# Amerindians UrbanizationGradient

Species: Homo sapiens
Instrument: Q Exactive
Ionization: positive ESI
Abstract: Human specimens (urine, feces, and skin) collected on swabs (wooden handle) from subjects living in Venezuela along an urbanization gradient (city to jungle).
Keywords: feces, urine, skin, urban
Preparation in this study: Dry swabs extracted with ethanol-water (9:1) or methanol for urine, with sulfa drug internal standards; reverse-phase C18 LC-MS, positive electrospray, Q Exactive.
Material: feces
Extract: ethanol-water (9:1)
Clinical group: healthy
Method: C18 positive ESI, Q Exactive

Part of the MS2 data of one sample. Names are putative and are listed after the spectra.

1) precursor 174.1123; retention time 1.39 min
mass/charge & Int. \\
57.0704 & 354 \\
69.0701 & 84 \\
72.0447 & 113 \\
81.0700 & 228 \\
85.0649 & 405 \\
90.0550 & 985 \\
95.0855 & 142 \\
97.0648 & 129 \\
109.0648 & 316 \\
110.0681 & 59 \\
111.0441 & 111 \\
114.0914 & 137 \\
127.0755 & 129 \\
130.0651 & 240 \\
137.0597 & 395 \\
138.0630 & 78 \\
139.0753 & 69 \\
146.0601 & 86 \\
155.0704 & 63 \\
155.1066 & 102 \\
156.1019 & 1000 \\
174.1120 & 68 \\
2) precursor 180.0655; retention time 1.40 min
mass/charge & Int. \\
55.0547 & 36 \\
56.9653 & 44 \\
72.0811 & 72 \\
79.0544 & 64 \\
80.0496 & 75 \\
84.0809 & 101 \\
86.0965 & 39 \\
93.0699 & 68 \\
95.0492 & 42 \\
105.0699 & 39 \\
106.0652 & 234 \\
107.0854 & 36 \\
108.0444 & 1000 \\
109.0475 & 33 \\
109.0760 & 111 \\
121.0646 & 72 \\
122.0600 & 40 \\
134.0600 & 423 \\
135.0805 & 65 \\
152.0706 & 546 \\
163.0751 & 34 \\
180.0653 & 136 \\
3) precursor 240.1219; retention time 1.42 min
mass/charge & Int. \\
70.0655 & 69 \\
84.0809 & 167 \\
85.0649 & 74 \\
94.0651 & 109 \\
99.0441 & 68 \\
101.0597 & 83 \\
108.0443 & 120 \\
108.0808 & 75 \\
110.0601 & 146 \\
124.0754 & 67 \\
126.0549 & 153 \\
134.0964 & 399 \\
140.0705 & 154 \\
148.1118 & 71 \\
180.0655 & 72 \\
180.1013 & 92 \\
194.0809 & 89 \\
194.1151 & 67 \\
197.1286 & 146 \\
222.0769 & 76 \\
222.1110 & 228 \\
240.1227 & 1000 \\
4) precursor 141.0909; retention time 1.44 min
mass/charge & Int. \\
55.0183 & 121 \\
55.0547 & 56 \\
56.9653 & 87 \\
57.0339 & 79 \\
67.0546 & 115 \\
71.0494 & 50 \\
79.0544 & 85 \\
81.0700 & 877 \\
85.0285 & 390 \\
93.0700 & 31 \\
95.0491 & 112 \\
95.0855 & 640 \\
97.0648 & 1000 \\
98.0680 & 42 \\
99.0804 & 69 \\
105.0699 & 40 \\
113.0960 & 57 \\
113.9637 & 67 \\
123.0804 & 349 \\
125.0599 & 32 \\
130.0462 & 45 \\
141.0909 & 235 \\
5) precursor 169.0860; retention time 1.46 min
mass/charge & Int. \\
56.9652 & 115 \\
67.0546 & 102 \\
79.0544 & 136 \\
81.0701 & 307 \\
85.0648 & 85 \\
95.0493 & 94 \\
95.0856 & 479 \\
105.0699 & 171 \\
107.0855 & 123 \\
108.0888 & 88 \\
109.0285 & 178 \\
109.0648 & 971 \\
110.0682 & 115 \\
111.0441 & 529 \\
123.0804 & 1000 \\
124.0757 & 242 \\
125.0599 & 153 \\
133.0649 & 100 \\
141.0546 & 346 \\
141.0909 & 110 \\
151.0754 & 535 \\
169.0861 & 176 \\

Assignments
1 (174.1123): C8H16NO3+; most likely C8H15NO3 as [M+H]+. No structure assigned.
Chance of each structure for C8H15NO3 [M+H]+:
  2-(pentanoylamino)propanoic acid, CCCCC(=O)NC(C)C(=O)O (in silico), p=0.09
  3-(3-methylbutanoylamino)propanoic acid, CC(C)CC(=O)NCCC(=O)O, p=0.05
  isovalerylalanine, CC(C)CC(=O)NC(C)C(=O)O, p=0.04
  something else, p=0.82
Annotated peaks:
  57.0704 = C4H9+
  69.0701 = C5H9+
  72.0447 = C3H6NO+
  81.0700 = C6H9+
  85.0649 = C5H9O+
  90.0550 = C3H8NO2+
  95.0855 = C7H11+
  97.0648 = C6H9O+
  109.0648 = C7H9O+
  111.0441 = C6H7O2+
  114.0914 = C6H12NO+
  127.0755 = C7H11O2+
  139.0753 = C8H11O2+
  156.1019 = C8H14NO2+
  174.1120 = C8H16NO3+ (precursor)
2 (180.0655): Ion formula C9H10NO3+; adduct and structure open.
Annotated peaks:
  79.0544 = C6H7+
  80.0496 = C5H6N+
  93.0699 = C7H9+
  95.0492 = C6H7O+
  106.0652 = C7H8N+
  108.0444 = C6H6NO+
  121.0646 = C8H9O+
  122.0600 = C7H8NO+
  134.0600 = C8H8NO+
  152.0706 = C8H10NO2+
  180.0653 = C9H10NO3+ (precursor)
3 (240.1219): C12H18NO4+; most likely C12H17NO4 as [M+H]+. No structure assigned.
Annotated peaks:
  70.0655 = C4H8N+
  84.0809 = C5H10N+
  85.0649 = C5H9O+
  94.0651 = C6H8N+
  99.0441 = C5H7O2+
  101.0597 = C5H9O2+
  108.0443 = C6H6NO+
  108.0808 = C7H10N+
  110.0601 = C6H8NO+
  124.0754 = C7H10NO+
  126.0549 = C6H8NO2+
  134.0964 = C9H12N+
  140.0705 = C7H10NO2+
  148.1118 = C10H14N+
  180.0655 = C9H10NO3+
  180.1013 = C10H14NO2+
  194.0809 = C10H12NO3+
  222.1110 = C12H16NO3+
  240.1227 = C12H18NO4+ (precursor)
4 (141.0909): Ion formula C8H13O2+; adduct and structure open.
Chance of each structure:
  3-(oxan-2-yl)propanoic acid, O=C(O)CCC1CCCCO1 as [M+H-H2O]+, p=0.11
  Dimedone, CC1(C)CC(=O)CC(=O)C1 as [M+H]+, p=0.10
  5-(1-hydroxy-2-methylpropyl)oxolan-2-one, CC(C)C(O)C1CCC(=O)O1 as [M+H-H2O]+, p=0.06
  something else, p=0.73
Annotated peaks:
  55.0183 = C3H3O+
  55.0547 = C4H7+
  57.0339 = C3H5O+
  67.0546 = C5H7+
  71.0494 = C4H7O+
  79.0544 = C6H7+
  81.0700 = C6H9+
  85.0285 = C4H5O2+
  95.0491 = C6H7O+
  95.0855 = C7H11+
  97.0648 = C6H9O+
  99.0804 = C6H11O+
  113.0960 = C7H13O+
  123.0804 = C8H11O+
  141.0909 = C8H13O2+ (precursor)
5 (169.0860): Ion formula C9H13O3+; adduct and structure open.
Chance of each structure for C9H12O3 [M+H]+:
  3-methyl-2-(3-oxobutyl)-2H-furan-5-one, CC(=O)CCC1OC(=O)C=C1C, p=0.14
  Epoxyoxophorone, CC1(C)CC(=O)C2OC2(C)C1=O, p=0.04
  2-(3-oxobutyl)cyclopentane-1,3-dione, CC(=O)CCC1C(=O)CCC1=O, p=0.03
  CC(=O)CCC1=C(C)COC1=O (in silico), p=0.03
  something else, p=0.76
Annotated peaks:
  67.0546 = C5H7+
  79.0544 = C6H7+
  81.0701 = C6H9+
  85.0648 = C5H9O+
  95.0493 = C6H7O+
  95.0856 = C7H11+
  105.0699 = C8H9+
  107.0855 = C8H11+
  109.0285 = C6H5O2+
  109.0648 = C7H9O+
  111.0441 = C6H7O2+
  123.0804 = C8H11O+
  125.0599 = C7H9O2+
  133.0649 = C9H9O+
  141.0546 = C7H9O3+
  141.0909 = C8H13O2+
  151.0754 = C9H11O2+
  169.0861 = C9H13O3+ (precursor)
